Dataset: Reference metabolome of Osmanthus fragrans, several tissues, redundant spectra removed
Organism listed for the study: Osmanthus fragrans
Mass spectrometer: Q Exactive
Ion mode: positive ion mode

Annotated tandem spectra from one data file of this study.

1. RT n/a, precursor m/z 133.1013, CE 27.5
(91.0549 171) = C7H7+ loss of C3H6
(105.0704 1000) = C8H9+ loss of C2H4
(131.0857 32)
(133.1014 267) = precursor
Ion formula C10H13+; adduct and structure open.

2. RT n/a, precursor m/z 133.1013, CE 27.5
(55.0552 54) = C4H7+ loss of C6H6
(79.0549 51) = C6H7+ loss of C4H6
(91.0549 290) = C7H7+ loss of C3H6
(93.0705 55) = C7H9+ loss of C3H4
(103.0546 33)
(105.0704 1000) = C8H9+ loss of C2H4
(117.0702 38)
(118.0783 34)
(131.0857 110)
(133.1014 634) = precursor
Ion formula C10H13+; adduct and structure open.

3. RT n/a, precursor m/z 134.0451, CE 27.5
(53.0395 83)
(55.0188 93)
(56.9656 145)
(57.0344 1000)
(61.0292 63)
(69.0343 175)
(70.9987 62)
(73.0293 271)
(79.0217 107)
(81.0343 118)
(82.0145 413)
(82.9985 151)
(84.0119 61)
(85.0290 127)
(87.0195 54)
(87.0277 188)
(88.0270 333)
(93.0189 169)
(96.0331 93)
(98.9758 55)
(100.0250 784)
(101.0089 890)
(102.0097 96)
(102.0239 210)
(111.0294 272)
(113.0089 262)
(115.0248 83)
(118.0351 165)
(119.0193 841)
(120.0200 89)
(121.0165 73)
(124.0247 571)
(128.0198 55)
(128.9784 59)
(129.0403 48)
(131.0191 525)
No annotation.

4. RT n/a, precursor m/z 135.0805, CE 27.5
(51.0659 15)
(65.0393 40) = C5H5+ loss of C4H6O
(79.0550 123) = C6H7+ loss of C3H4O
(91.0549 286) = C7H7+ loss of C2H4O
(93.0704 27) = C7H9+ loss of C2H2O
(95.0493 15) = C6H7O+ loss of C3H4
(105.0702 116) = C8H9+ loss of CH2O
(107.0494 18) = C7H7O+ loss of C2H4
(107.0861 154) = C8H11+ loss of CO
(109.0110 32)
(109.0656 21) = C7H9O+ loss of C2H2
(115.0546 43)
(135.0807 1000) = precursor
Likely formula C9H10O ([M+H]+, ion C9H11O+). Likely class: Benzene and substituted derivatives.
Chance of each structure for C9H10O [M+H]+: 3,4-Dimethylbenzaldehyde, Cc1ccc(C=O)cc1C 0.10 | 2,4-Dimethylbenzaldehyde, Cc1ccc(C=O)c(C)c1 0.10 | something else 0.80

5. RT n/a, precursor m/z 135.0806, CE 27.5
(53.0395 94) = C4H5+ loss of C5H6O
(55.0188 94) = C3H3O+ loss of C6H8
(55.0551 52) = C4H7+ loss of C5H4O
(65.0394 54) = C5H5+ loss of C4H6O
(67.0552 72) = C5H7+ loss of C4H4O
(79.0550 628) = C6H7+ loss of C3H4O
(81.0706 133) = C6H9+ loss of C3H2O
(89.0393 123) = C7H5+ loss of C2H6O
(91.0548 693) = C7H7+ loss of C2H4O
(93.0339 38)
(93.0704 498) = C7H9+ loss of C2H2O
(95.0497 69) = C6H7O+ loss of C3H4
(105.0704 275) = C8H9+ loss of CH2O
(107.0496 153) = C7H7O+ loss of C2H4
(107.0860 1000) = C8H11+ loss of CO
(109.0651 76) = C7H9O+ loss of C2H2
(115.0546 130)
(117.0338 52)
(117.0702 187) = C9H9+ loss of H2O
(119.0608 64)
(119.0859 119)
(120.0939 35)
(135.0806 347) = precursor
Ion formula C9H11O+; adduct and structure open.

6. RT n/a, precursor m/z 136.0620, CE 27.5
(94.0406 24) = C4H4N3+ loss of CH2N2
(119.0356 86) = C5H3N4+ loss of NH3
(131.0191 5)
(136.0620 1000) = precursor
Ion formula C5H6N5+; adduct and structure open.

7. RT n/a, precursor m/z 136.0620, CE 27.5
(94.0407 32) = C4H4N3+ loss of CH2N2
(109.0514 6) = C4H5N4+ loss of HCN
(119.0356 77) = C5H3N4+ loss of NH3
(122.0363 7)
(136.0620 1000) = precursor
Ion formula C5H6N5+; adduct and structure open.

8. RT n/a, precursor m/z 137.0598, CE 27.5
(65.0394 56) = C5H5+ loss of C3H4O2
(91.0549 1000) = C7H7+ loss of CH2O2
(94.0419 37)
(109.0654 35)
(119.0496 381) = C8H7O+ loss of H2O
(122.0365 51)
(137.0599 507) = precursor
Likely formula C8H8O2 ([M+H]+, ion C8H9O2+).
Chance of each structure for C8H8O2 [M+H]+: 3,4-Dihydroxystyrene, C=Cc1ccc(O)c(O)c1 0.16 | 2-hydroxy-3-methylcyclohepta-2,4,6-trien-1-one, Cc1ccccc(=O)c1O 0.04 | 2'-Hydroxyacetophenone, CC(=O)c1ccccc1O 0.03 | Phenylacetic acid, O=C(O)Cc1ccccc1 0.03 | something else 0.74

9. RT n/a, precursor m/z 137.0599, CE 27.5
(53.0396 41) = C4H5+ loss of C4H4O2
(55.0188 34)
(56.9656 39)
(65.0394 123) = C5H5+ loss of C3H4O2
(67.0551 74) = C5H7+ loss of C3H2O2
(68.9980 45) = C3HO2+ loss of C5H8
(69.0343 107) = C4H5O+ loss of C4H4O
(79.0550 365) = C6H7+ loss of C2H2O2
(81.0706 1000) = C6H9+ loss of C2O2
(91.0549 992) = C7H7+ loss of CH2O2
(93.0705 43) = C7H9+ loss of CO2
(94.0420 122) = C6H6O+•
(95.0497 79) = C6H7O+ loss of C2H2O
(107.0496 87) = C7H7O+ loss of CH2O
(109.0653 777) = C7H9O+ loss of CO
(119.0495 288) = C8H7O+ loss of H2O
(122.0368 45)
(137.0592 837) = precursor
Likely formula C8H8O2 ([M+H]+, ion C8H9O2+).
Chance of each structure for C8H8O2 [M+H]+: 4-ethylcyclohexa-3,5-diene-1,2-dione, CCC1=CC(=O)C(=O)C=C1 0.05 | 3-ethylcyclohexa-3,5-diene-1,2-dione, CCC1=CC=CC(=O)C1=O 0.05 | 2,6-Dimethylbenzoquinone, CC1=CC(=O)C=C(C)C1=O 0.04 | something else 0.86

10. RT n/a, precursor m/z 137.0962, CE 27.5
(65.0395 33) = C5H5+ loss of C4H8O
(67.0551 204) = C5H7+ loss of C4H6O
(79.0550 35) = C6H7+ loss of C3H6O
(81.0707 91) = C6H9+ loss of C3H4O
(91.0549 602) = C7H7+ loss of C2H6O
(93.0704 35) = C7H9+ loss of C2H4O
(94.0419 169) = C6H6O+•
(95.0496 31) = C6H7O+ loss of C3H6
(95.0864 45) = C7H11+ loss of C2H2O
(107.0497 107) = C7H7O+ loss of C2H6
(109.0651 32) = C7H9O+ loss of C2H4
(109.1016 288) = C8H13+ loss of CO
(119.0495 208)
(119.0859 142) = C9H11+ loss of H2O
(121.0651 64) = C8H9O+ loss of CH4
(122.0366 283)
(122.0729 702) = C8H10O+•
(135.0805 31)
(137.0962 1000) = precursor
Ion formula C9H13O+; adduct and structure open.

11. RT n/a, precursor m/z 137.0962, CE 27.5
(67.0551 171) = C5H7+ loss of C4H6O
(81.0706 74) = C6H9+ loss of C3H4O
(91.0548 91) = C7H7+ loss of C2H6O
(93.0705 28)
(95.0860 55) = C7H11+ loss of C2H2O
(107.0496 109) = C7H7O+ loss of C2H6
(109.1016 268) = C8H13+ loss of CO
(119.0857 109) = C9H11+ loss of H2O
(121.0652 41) = C8H9O+ loss of CH4
(122.0365 39)
(122.0730 710) = C8H10O+•
(135.0806 31)
(137.0962 1000) = precursor
Ion formula C9H13O+; adduct and structure open.

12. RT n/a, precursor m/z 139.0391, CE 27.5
(53.0030 21)
(53.0394 32) = C4H5+ loss of C3H2O3
(55.0551 55)
(56.9657 43)
(68.0266 160)
(71.0993 19)
(79.0186 209) = C5H3O+ loss of C2H4O2
(81.0341 29) = C5H5O+ loss of C2H2O2
(83.0499 469) = C5H7O+ loss of C2O2
(85.0290 25) = C4H5O2+ loss of C3H2O
(87.0446 19)
(109.0288 84) = C6H5O2+ loss of CH2O
(111.0444 474) = C6H7O2+ loss of CO
(139.0391 1000) = precursor
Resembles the [M+H]+ spectrum of 4-Hydroxy-6-methyl-2-pyrone (Cc1cc(O)cc(=O)o1, m/z 127.0390); the precursor differs by +C. That gives C7H6O3 ([M+H]+). The link is tentative.

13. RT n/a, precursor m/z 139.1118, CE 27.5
(53.0394 120) = C4H5+ loss of C5H10O
(55.0188 158) = C3H3O+ loss of C6H12
(55.0553 345) = C4H7+ loss of C5H8O
(56.9657 599)
(57.0342 95) = C3H5O+ loss of C6H10
(59.0500 199) = C3H7O+ loss of C6H8
(65.0395 311) = C5H5+ loss of C4H10O
(67.0550 244) = C5H7+ loss of C4H8O
(68.9979 128)
(69.0343 363) = C4H5O+ loss of C5H10
(69.0707 924) = C5H9+ loss of C4H6O
(71.0496 58) = C4H7O+ loss of C5H8
(79.0550 446) = C6H7+ loss of C3H8O
(81.0706 930) = C6H9+ loss of C3H6O
(83.0500 306) = C5H7O+ loss of C4H8
(91.0549 232) = C7H7+ loss of C2H8O
(93.0339 343)
(93.0705 908) = C7H9+ loss of C2H6O
(95.0496 125) = C6H7O+ loss of C3H8
(95.0861 584) = C7H11+ loss of C2H4O
(97.0654 1000) = C6H9O+ loss of C3H6
(98.9759 167)
(98.9846 129)
(99.0452 80)
(100.0249 131)
(101.0260 101)
(102.0222 140)
(105.0704 260) = C8H9+ loss of CH6O
(107.0859 120) = C8H11+ loss of CH4O
(111.0446 657)
(111.0810 198) = C7H11O+ loss of C2H4
(116.9866 86)
(119.0860 92)
(121.0286 72)
(121.1013 851) = C9H13+ loss of H2O
(139.1119 887) = precursor
Ion formula C9H15O+; adduct and structure open.

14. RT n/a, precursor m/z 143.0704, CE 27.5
(55.0187 40) = C3H3O+ loss of C4H8O2
(55.0552 131) = C4H7+ loss of C3H4O3
(57.0708 69) = C4H9+ loss of C3H2O3
(67.0551 87) = C5H7+ loss of C2H4O3
(69.0343 83) = C4H5O+ loss of C3H6O2
(69.0707 510) = C5H9+ loss of C2H2O3
(71.0500 421) = C4H7O+ loss of C3H4O2
(73.0657 90) = C4H9O+ loss of C3H2O2
(79.0549 182) = C6H7+ loss of CH2O2 + H2O
(81.0705 42) = C6H9+ loss of CH2O3
(83.0499 1000) = C5H7O+ loss of C2H4O2
(83.0863 54)
(85.0655 194) = C5H9O+ loss of C2H2O2
(97.0290 284) = C5H5O2+ loss of C2H6O
(97.0654 582) = C6H9O+ loss of CH2O2
(97.1016 54)
(107.0860 129)
(125.0236 418)
(125.0601 265) = C7H9O2+ loss of H2O
(125.0967 85)
(128.0622 77)
Ion formula C7H11O3+; adduct and structure open.

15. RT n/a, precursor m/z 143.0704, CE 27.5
(55.0187 40) = C3H3O+ loss of C4H8O2
(55.0551 104) = C4H7+ loss of C3H4O3
(67.0551 38)
(69.0343 52) = C4H5O+ loss of C3H6O2
(69.0707 542) = C5H9+ loss of C2H2O3
(73.0656 66) = C4H9O+ loss of C3H2O2
(79.0551 158) = C6H7+ loss of CH2O2 + H2O
(81.0706 36)
(83.0499 1000) = C5H7O+ loss of C2H4O2
(97.0291 285) = C5H5O2+ loss of C2H6O
(97.0654 629) = C6H9O+ loss of CH2O2
(125.0235 352)
(125.0600 269) = C7H9O2+ loss of H2O
(128.0626 76)
Ion formula C7H11O3+; adduct and structure open.

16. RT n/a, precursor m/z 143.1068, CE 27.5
(55.0187 39)
(55.0551 195) = C4H7+ loss of C4H8O2
(57.0707 150) = C4H9+ loss of C4H6O2
(59.0499 47) = C3H7O+ loss of C5H8O
(67.0551 113) = C5H7+ loss of C3H8O2
(69.0344 170) = C4H5O+ loss of C4H10O
(70.0601 72)
(71.0500 1000) = C4H7O+ loss of C4H8O
(73.0656 130) = C4H9O+ loss of C4H6O
(79.0549 62) = C6H7+ loss of C2H8O2
(81.0703 40) = C6H9+ loss of C2H6O2
(83.0499 78) = C5H7O+ loss of C3H8O
(83.0862 98) = C6H11+ loss of C2H4O2
(85.0655 430) = C5H9O+ loss of C3H6O
(97.0290 328)
(97.1018 159) = C7H13+ loss of CH2O2
(107.0860 360) = C8H11+ loss of 2 H2O
(125.0236 497)
(125.0964 243) = C8H13O+ loss of H2O
(128.0622 57)
(143.1067 80) = precursor
Ion formula C8H15O2+; adduct and structure open.

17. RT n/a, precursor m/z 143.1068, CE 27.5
(55.0186 77) = C3H3O+ loss of C5H12O
(55.0551 1000) = C4H7+ loss of C4H8O2
(67.0548 57) = C5H7+ loss of C3H8O2
(69.0344 137) = C4H5O+ loss of C4H10O
(69.0705 105) = C5H9+ loss of C3H6O2
(79.0550 108) = C6H7+ loss of C2H8O2
(81.0705 148) = C6H9+ loss of C2H6O2
(83.0498 38)
(83.0863 398) = C6H11+ loss of C2H4O2
(97.0289 247)
(97.1018 521) = C7H13+ loss of CH2O2
(107.0860 78) = C8H11+ loss of 2 H2O
(125.0237 408)
(125.0966 120) = C8H13O+ loss of H2O
(128.0622 37)
Likely formula C8H14O2 ([M+H]+, ion C8H15O2+).
Chance of each structure for C8H14O2 [M+H]+: CCCC1CCCC(=O)O1 0.26 | gamma-Octanolactone, CCCCC1CCC(=O)O1 0.13 | 6,6-dimethyloxepan-2-one, CC1(C)CCCC(=O)OC1 0.03 | something else 0.58

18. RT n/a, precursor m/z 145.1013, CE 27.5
(53.0395 50) = C4H5+ loss of C7H8
(55.0186 26)
(57.0343 25)
(62.9298 15)
(67.0551 15)
(69.0343 24)
(71.0136 27)
(71.0500 135)
(79.0550 21) = C6H7+ loss of C5H6
(81.0343 51)
(85.0292 73)
(89.0393 42) = C7H5+ loss of C4H8
(91.0549 164) = C7H7+ loss of C4H6
(97.0291 15)
(99.0446 417)
(100.0762 26)
(103.0547 29) = C8H7+ loss of C3H6
(105.0704 456) = C8H9+ loss of C3H4
(115.0545 96) = C9H7+ loss of C2H6
(116.0623 24)
(117.0338 29)
(117.0703 372) = C9H9+ loss of C2H4
(118.0657 63)
(121.9667 72)
(127.0393 116)
(128.0622 31)
(129.0707 47) = C10H9+ loss of CH4
(130.0780 298) = C10H10+•
(143.0855 59)
(145.1014 1000) = precursor
Ion formula C11H13+; adduct and structure open.
